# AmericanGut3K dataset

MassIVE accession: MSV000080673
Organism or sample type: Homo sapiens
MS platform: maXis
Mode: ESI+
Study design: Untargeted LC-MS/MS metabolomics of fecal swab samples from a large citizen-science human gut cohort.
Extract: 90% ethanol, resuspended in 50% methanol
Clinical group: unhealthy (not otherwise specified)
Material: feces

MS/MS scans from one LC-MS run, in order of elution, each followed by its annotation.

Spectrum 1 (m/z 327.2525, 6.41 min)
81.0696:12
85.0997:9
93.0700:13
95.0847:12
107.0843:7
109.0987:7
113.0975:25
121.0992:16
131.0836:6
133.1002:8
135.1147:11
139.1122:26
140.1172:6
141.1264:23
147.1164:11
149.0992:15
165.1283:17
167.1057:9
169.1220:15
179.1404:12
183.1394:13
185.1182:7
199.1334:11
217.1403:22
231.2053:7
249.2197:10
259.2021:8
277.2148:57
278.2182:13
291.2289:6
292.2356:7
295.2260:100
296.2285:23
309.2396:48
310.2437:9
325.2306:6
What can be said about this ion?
Likely formula C19H34O4 ([M+H]+, ion C19H35O4+). Likely class: Fatty Acyls.
Peaks: 295.2260: C18H31O3+ loss of CH4O; 277.2148: C18H29O2+ loss of CH6O2; 249.2197: C17H29O+ loss of C2H6O3; 199.1334: C11H19O3+; 169.1220: C10H17O2+; 167.1057: C10H15O2+; 147.1164: C11H15+; 141.1264: C9H17O+; 139.1122: C9H15O+; 133.1002: C10H13+; 107.0843: C8H11+; 95.0847: C7H11+; 93.0700: C7H9+; 81.0696: C6H9+

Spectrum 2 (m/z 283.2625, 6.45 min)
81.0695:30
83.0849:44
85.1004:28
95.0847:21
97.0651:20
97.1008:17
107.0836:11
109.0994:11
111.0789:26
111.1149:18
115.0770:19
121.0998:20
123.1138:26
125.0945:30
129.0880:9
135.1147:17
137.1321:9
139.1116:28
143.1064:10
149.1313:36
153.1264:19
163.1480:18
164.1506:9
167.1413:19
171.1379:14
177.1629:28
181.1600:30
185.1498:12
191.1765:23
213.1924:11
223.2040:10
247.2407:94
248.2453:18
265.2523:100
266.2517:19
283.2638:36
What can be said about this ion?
The ion is C18H35O2+.
Peaks: 283.2638: C18H35O2+ (precursor); 265.2523: C18H33O+ loss of H2O; 247.2407: C18H31+ loss of 2 H2O; 223.2040: C15H27O+ loss of C3H8O; 171.1379: C10H19O2+; 153.1264: C10H17O+; 149.1313: C11H17+; 143.1064: C8H15O2+; 139.1116: C9H15O+; 137.1321: C10H17+; 97.1008: C7H13+; 97.0651: C6H9O+; 95.0847: C7H11+; 85.1004: C6H13+; 83.0849: C6H11+; 81.0695: C6H9+

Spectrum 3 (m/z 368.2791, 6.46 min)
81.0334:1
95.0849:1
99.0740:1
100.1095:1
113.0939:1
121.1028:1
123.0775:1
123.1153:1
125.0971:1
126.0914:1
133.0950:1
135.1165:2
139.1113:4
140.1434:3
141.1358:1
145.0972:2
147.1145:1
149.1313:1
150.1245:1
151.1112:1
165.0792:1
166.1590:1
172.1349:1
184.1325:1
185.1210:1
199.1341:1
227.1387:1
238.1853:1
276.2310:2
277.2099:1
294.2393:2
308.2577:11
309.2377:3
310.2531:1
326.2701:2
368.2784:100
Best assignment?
The ion is C21H38NO4+.
Peaks: 368.2784: C21H38NO4+ (precursor); 326.2701: C19H36NO3+ loss of C2H2O; 308.2577: C19H34NO2+ loss of C2H4O2; 276.2310: C18H30NO+ loss of C3H8O3; 199.1341: C14H17N+•; 184.1325: C10H18NO2+; 166.1590: C11H20N+; 151.1112: C10H15O+; 149.1313: C11H17+; 140.1434: C9H18N+; 139.1113: C9H15O+; 135.1165: C10H15+; 126.0914: C7H12NO+; 95.0849: C7H11+; 81.0334: C5H5O+

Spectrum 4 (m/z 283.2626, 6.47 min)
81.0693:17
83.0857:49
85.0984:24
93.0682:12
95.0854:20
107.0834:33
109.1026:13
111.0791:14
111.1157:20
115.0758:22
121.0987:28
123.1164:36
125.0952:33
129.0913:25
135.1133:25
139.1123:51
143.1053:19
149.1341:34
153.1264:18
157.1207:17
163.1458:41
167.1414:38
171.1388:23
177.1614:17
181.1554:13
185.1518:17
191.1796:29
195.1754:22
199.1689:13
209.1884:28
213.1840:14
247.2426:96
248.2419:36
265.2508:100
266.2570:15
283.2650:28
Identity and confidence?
The ion is C18H35O2+.
Peaks: 283.2650: C18H35O2+ (precursor); 265.2508: C18H33O+ loss of H2O; 247.2426: C18H31+ loss of 2 H2O; 213.1840: C13H25O2+ loss of C5H10; 209.1884: C14H25O+ loss of C4H10O; 199.1689: C12H23O2+ loss of C6H12; 153.1264: C10H17O+; 143.1053: C8H15O2+; 139.1123: C9H15O+; 129.0913: C7H13O2+; 125.0952: C8H13O+; 123.1164: C9H15+; 115.0758: C6H11O2+; 111.1157: C8H15+; 95.0854: C7H11+; 83.0857: C6H11+; 81.0693: C6H9+

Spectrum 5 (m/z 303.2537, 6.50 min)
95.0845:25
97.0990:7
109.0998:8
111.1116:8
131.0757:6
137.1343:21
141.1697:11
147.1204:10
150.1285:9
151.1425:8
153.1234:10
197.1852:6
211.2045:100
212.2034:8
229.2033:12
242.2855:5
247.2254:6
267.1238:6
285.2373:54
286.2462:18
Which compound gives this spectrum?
Unknown.

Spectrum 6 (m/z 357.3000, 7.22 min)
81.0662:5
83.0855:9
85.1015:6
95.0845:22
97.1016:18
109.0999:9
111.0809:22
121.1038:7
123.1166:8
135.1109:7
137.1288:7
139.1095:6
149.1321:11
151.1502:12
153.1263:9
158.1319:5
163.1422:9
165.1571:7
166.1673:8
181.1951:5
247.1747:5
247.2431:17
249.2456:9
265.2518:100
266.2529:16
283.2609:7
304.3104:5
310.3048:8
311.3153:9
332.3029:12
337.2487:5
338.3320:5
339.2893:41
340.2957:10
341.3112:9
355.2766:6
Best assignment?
The ion is C21H41O4+.
Peaks: 339.2893: C21H39O3+ loss of H2O; 283.2609: C18H35O2+ loss of C3H6O2; 265.2518: C18H33O+ loss of C3H8O3; 247.2431: C18H31+; 181.1951: C13H25+; 153.1263: C10H17O+; 149.1321: C11H17+; 123.1166: C9H15+; 111.0809: C7H11O+; 109.0999: C8H13+; 97.1016: C7H13+; 95.0845: C7H11+; 85.1015: C6H13+; 83.0855: C6H11+

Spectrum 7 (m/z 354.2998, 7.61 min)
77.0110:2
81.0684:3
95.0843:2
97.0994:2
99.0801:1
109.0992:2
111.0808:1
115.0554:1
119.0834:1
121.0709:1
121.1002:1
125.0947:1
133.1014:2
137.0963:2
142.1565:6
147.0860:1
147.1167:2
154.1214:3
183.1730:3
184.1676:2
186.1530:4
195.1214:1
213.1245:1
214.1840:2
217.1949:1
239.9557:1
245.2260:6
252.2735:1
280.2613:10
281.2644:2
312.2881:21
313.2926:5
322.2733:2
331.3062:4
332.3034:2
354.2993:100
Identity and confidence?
The ion is C21H40NO3+.
Peaks: 354.2993: C21H40NO3+ (precursor); 322.2733: C20H36NO2+ loss of CH4O; 312.2881: C19H38NO2+ loss of C2H2O; 280.2613: C18H34NO+ loss of C3H6O2; 245.2260: C18H29+; 183.1730: C12H23O+; 154.1214: C9H16NO+; 147.1167: C11H15+; 137.0963: C9H13O+; 133.1014: C10H13+; 121.1002: C9H13+; 111.0808: C7H11O+; 99.0801: C6H11O+

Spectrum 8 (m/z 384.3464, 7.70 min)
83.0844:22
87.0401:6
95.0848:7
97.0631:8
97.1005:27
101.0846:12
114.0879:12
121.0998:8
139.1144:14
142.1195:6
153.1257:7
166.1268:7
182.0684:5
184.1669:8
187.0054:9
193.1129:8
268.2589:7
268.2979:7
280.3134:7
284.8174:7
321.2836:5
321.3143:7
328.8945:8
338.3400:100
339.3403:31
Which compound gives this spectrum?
The ion is C23H46NO3+.
Peaks: 338.3400: C22H44NO+ loss of CH2O2; 321.3143: C22H41O+ loss of CH5NO2; 268.2979: C18H38N+; 97.1005: C7H13+; 95.0848: C7H11+; 83.0844: C6H11+

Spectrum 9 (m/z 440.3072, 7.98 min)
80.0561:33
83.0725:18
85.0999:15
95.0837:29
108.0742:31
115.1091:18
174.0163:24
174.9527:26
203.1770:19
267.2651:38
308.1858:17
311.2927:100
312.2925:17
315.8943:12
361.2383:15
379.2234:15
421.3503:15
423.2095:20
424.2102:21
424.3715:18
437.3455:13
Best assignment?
Not annotated.

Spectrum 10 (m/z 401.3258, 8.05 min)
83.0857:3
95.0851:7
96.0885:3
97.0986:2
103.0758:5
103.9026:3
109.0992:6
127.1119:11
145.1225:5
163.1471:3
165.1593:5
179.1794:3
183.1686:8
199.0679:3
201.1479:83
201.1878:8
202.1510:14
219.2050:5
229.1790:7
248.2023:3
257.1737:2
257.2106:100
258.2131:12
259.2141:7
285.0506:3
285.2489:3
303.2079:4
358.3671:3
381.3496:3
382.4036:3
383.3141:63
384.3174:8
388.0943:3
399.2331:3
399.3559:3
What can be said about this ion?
Likely formula C23H44O5 ([M+H]+, ion C23H45O5+).
Peaks: 383.3141: C23H43O4+ loss of H2O; 257.2106: C15H29O3+; 229.1790: C13H25O3+; 201.1479: C11H21O3+; 145.1225: C8H17O2+; 127.1119: C8H15O+; 103.0758: C5H11O2+; 95.0851: C7H11+

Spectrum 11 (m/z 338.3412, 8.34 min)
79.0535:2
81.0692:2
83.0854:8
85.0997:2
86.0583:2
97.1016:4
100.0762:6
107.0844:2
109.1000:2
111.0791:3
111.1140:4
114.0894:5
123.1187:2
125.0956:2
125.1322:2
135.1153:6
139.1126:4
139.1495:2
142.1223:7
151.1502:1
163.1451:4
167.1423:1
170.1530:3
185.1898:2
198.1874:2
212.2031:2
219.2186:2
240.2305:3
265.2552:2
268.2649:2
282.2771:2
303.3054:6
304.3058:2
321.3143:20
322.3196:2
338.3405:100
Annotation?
Likely formula C22H43NO ([M+H]+, ion C22H44NO+).
Peaks: 338.3405: C22H44NO+ (precursor); 321.3143: C22H41O+ loss of NH3; 303.3054: C22H39+ loss of H2O + NH3; 282.2771: C18H36NO+ loss of C4H8; 240.2305: C15H30NO+ loss of C7H14; 185.1898: C12H25O+; 170.1530: C10H20NO+; 167.1423: C11H19O+; 142.1223: C8H16NO+; 125.1322: C9H17+; 125.0956: C8H13O+; 109.1000: C8H13+; 107.0844: C8H11+; 100.0762: C5H10NO+; 97.1016: C7H13+; 83.0854: C6H11+; 81.0692: C6H9+; 79.0535: C6H7+

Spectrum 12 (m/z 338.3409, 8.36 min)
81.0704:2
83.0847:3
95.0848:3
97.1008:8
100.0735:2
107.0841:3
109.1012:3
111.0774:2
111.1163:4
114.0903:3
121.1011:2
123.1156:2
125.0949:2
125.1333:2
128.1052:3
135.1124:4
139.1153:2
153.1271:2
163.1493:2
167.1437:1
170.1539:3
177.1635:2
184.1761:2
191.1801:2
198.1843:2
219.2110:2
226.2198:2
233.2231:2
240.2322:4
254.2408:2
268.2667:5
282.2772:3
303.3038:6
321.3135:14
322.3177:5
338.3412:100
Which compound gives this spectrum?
Likely formula C22H43NO ([M+H]+, ion C22H44NO+). Likely class: Fatty Acyls.
Peaks: 338.3412: C22H44NO+ (precursor); 321.3135: C22H41O+ loss of NH3; 303.3038: C22H39+ loss of H2O + NH3; 282.2772: C18H36NO+ loss of C4H8; 240.2322: C15H30NO+ loss of C7H14; 198.1843: C12H24NO+; 177.1635: C13H21+; 170.1539: C10H20NO+; 167.1437: C11H19O+; 153.1271: C10H17O+; 125.0949: C8H13O+; 123.1156: C9H15+; 121.1011: C9H13+; 114.0903: C6H12NO+; 111.1163: C8H15+; 109.1012: C8H13+; 97.1008: C7H13+; 95.0848: C7H11+; 83.0847: C6H11+; 81.0704: C6H9+

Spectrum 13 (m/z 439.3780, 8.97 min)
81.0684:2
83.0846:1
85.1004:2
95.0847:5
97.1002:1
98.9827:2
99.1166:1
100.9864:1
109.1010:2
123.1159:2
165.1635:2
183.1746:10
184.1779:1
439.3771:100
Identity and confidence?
The ion is C27H51O4+. Possibly formed in the source.
Peaks: 439.3771: C27H51O4+ (precursor); 183.1746: C12H23O+; 165.1635: C12H21+; 123.1159: C9H15+; 109.1010: C8H13+; 100.9864: C3HO4+; 99.1166: C7H15+; 97.1002: C7H13+; 95.0847: C7H11+; 85.1004: C6H13+; 83.0846: C6H11+

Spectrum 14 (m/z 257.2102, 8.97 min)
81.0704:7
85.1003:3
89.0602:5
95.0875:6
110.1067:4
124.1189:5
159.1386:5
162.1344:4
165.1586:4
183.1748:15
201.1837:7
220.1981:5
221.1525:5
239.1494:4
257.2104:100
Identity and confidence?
The ion is C15H29O3+. Possibly formed in the source.
Peaks: 257.2104: C15H29O3+ (precursor); 201.1837: C12H25O2+ loss of C3H4O; 183.1748: C12H23O+ loss of C3H6O2; 159.1386: C9H19O2+ loss of C6H10O; 85.1003: C6H13+; 81.0704: C6H9+

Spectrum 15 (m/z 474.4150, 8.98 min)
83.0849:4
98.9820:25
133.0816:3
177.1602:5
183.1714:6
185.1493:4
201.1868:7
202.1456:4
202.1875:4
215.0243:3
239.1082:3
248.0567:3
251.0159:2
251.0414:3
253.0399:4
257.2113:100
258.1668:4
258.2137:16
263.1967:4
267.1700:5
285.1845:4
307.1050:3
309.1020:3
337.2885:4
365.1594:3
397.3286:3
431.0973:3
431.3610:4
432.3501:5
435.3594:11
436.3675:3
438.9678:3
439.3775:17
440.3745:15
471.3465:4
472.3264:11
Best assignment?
Fragments are those of a diacylglycerol. Mass fits DG 12:0_12:0, C27H52O5, as [M+NH4]+.
Peaks: 440.3745: C26H50NO4+ loss of CH6O; 439.3775: C27H51O4+ loss of H2O + NH3; 257.2113: C15H29O3+; 83.0849: C6H11+

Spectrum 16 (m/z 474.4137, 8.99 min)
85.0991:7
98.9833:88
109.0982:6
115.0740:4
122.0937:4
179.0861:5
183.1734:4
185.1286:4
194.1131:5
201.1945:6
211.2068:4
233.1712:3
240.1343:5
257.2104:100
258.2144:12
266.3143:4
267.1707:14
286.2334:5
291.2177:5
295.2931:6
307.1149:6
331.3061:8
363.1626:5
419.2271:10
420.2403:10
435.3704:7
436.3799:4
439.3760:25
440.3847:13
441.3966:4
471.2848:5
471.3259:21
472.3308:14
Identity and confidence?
Head-group and chain ions give diacylglycerol: DG 12:0_12:0, C27H52O5, [M+NH4]+.
Peaks: 439.3760: C27H51O4+ loss of H2O + NH3; 291.2177: C15H31O5+; 257.2104: C15H29O3+; 183.1734: C12H23O+

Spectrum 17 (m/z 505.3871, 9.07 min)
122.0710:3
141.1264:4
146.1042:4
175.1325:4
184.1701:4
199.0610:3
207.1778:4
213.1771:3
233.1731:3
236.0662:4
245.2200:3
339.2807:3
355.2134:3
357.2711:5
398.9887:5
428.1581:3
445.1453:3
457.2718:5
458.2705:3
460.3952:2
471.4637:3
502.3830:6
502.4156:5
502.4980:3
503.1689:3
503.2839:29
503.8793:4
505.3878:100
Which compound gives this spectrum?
Not annotated.

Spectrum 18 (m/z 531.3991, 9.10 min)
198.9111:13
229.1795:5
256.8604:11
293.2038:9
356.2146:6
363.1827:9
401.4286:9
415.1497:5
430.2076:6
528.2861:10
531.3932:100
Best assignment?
Unassigned.
